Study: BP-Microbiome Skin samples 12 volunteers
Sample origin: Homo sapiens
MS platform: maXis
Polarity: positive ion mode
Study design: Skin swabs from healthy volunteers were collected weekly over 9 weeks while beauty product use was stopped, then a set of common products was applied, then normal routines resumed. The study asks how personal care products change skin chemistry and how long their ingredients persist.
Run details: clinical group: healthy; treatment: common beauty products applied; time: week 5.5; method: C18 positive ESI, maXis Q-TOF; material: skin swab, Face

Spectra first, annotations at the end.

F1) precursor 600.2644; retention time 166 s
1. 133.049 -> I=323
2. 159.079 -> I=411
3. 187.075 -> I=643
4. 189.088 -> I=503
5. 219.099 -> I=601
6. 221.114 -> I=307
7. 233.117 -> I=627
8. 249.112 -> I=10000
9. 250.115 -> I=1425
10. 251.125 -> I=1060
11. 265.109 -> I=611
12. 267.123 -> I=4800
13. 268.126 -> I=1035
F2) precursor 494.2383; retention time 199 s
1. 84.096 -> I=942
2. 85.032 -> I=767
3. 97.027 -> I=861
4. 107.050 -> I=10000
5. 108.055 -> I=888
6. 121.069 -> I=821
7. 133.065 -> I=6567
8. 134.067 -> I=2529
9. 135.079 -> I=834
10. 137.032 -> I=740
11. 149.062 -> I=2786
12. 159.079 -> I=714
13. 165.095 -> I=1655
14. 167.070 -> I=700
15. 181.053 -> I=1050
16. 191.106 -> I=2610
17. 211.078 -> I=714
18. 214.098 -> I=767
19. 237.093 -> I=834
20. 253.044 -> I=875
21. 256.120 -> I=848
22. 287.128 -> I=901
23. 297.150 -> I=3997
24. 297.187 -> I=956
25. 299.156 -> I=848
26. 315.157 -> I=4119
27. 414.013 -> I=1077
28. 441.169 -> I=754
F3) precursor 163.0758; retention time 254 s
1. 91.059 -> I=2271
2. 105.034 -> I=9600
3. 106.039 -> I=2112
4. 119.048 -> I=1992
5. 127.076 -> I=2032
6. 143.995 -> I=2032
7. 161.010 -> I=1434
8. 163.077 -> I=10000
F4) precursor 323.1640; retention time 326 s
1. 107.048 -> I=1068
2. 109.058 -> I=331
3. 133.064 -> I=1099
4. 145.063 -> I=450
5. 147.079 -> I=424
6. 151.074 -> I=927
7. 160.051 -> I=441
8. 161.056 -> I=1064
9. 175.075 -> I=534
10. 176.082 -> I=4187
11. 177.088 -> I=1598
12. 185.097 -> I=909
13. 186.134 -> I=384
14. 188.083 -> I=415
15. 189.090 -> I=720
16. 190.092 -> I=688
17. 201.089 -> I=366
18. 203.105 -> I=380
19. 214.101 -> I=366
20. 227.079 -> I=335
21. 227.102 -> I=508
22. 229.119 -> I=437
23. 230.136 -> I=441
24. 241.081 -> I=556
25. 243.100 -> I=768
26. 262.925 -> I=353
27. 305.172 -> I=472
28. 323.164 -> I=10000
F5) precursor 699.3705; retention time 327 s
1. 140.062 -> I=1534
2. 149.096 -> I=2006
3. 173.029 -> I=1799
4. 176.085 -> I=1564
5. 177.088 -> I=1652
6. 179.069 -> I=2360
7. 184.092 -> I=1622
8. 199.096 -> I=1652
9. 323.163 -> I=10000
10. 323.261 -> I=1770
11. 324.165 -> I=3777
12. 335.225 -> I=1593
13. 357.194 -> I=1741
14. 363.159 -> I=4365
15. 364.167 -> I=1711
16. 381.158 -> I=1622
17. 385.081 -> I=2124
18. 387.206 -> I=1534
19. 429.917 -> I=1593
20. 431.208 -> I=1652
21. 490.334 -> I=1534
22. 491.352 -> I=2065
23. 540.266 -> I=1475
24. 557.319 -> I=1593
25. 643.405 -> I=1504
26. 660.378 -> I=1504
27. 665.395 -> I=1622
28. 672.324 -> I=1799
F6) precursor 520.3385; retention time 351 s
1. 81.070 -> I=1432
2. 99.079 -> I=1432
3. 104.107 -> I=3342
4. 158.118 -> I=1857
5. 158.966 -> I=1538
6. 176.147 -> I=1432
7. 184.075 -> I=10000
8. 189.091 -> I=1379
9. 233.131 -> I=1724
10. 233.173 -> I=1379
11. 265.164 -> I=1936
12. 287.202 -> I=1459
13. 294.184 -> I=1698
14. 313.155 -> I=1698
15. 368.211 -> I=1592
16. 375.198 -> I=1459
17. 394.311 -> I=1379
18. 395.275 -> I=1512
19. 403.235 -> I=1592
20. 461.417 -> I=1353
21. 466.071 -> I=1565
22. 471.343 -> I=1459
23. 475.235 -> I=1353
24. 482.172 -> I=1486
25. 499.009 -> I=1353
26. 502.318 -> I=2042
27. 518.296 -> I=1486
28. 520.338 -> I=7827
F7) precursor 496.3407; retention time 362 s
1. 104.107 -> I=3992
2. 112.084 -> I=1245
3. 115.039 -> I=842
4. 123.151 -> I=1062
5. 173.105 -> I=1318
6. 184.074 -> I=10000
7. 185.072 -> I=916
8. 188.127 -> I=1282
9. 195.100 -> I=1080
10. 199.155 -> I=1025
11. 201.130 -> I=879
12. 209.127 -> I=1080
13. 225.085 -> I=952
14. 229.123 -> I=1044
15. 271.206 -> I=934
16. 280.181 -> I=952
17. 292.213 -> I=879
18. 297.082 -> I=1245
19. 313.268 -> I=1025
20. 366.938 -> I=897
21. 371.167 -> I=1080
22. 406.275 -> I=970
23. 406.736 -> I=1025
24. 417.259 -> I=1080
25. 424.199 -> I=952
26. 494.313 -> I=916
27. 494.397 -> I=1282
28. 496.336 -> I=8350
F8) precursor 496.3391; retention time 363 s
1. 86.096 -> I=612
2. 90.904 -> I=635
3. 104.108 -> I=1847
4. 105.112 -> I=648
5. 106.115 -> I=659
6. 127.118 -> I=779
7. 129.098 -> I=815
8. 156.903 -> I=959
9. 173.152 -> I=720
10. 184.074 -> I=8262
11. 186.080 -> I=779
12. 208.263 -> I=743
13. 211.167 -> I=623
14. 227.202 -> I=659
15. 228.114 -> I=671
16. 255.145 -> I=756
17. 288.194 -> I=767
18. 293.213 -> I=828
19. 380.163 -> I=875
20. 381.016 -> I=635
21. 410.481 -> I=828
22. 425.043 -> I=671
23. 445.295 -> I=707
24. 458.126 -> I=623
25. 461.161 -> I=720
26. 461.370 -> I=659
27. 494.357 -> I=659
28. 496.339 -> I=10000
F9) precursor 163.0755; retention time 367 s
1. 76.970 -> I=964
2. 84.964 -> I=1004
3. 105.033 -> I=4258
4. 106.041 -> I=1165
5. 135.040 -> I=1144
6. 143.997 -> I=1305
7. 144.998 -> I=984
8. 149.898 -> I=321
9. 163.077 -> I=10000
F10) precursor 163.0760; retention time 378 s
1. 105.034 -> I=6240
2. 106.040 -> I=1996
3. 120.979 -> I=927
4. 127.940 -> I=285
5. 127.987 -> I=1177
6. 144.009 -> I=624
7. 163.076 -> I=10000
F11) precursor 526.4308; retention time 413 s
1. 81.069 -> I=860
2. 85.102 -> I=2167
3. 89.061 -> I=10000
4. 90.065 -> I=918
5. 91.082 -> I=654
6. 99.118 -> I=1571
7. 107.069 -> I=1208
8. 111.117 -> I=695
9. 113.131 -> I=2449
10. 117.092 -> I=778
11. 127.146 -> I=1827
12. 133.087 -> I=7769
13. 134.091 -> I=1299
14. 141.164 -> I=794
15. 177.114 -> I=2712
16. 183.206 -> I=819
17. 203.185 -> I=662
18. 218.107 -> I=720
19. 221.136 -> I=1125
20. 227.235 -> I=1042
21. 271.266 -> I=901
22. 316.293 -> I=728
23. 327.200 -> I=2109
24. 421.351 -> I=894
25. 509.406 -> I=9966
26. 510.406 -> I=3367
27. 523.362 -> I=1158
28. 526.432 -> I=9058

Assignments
F1 (600.2644): Formula C28H38O13, ion [M+NH4]+. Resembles Lyoniresinol 9'-glucoside (COc1cc(C2c3c(cc(OC)c(O)c3OC)CC(CO)C2COC2OC(CO)C(O)C(O)C2O)cc(OC)c1O) but not peak for peak; possibly an isomer. Could also be COc1cc(C2c3cc(OC)c(OC4OC(CO)C(O)C(O)C4O)c(OC)c3CC(CO)C2CO)cc(OC)c1O. (Lignans, neolignans and related compounds / Lignan glycosides)
F2 (494.2383): Ion formula C25H36NO9+; adduct and structure open.
F3 (163.0758): Likely formula C10H10O2 ([M+H]+, ion C10H11O2+).
Structure candidates for C10H10O2 [M+H]+, most likely first: Benzoylacetone, CC(=O)CC(=O)c1ccccc1, p=41%; Allyl benzoate, C=CCOC(=O)c1ccccc1, p=19%; 1-(7-methoxycyclohepta-1,3,4,6-tetraen-1-yl)ethanone, COC1=CC=C=CC=C1C(C)=O, p=5%; not listed, p=35%
F4 (323.1640): Ion formula C21H23O3+; adduct and structure open.
F5 (699.3705): Unknown.
F6 (520.3385): lysophosphatidylcholine; LPC 18:2; C26H50NO7P; [M+H]+.
F7 (496.3407): [M+H]+ of LPC 16:0, C24H50NO7P (rule-based lipid annotation).
F8 (496.3391): lysophosphatidylcholine; LPC 16:0; C24H50NO7P; [M+H]+.
F9 (163.0755): Likely formula C10H10O2 ([M+H]+, ion C10H11O2+).
Structure candidates for C10H10O2 [M+H]+, most likely first: Benzoylacetone, CC(=O)CC(=O)c1ccccc1, p=41%; 4-ethoxy-2-benzofuran, CCOc1cccc2cocc12, p=11%; 1-(7-methoxycyclohepta-1,3,4,6-tetraen-1-yl)ethanone, COC1=CC=C=CC=C1C(C)=O, p=9%; not listed, p=39%
F10 (163.0760): Likely formula C10H10O2 ([M+H]+, ion C10H11O2+).
Structure candidates for C10H10O2 [M+H]+, most likely first: Benzoylacetone, CC(=O)CC(=O)c1ccccc1, p=41%; Allyl benzoate, C=CCOC(=O)c1ccccc1, p=8%; 1-(7-methoxycyclohepta-1,3,4,6-tetraen-1-yl)ethanone, COC1=CC=C=CC=C1C(C)=O, p=5%; not listed, p=46%
F11 (526.4308): Ion formula C27H60NO8+; adduct and structure open. Likely class: Organooxygen compounds.
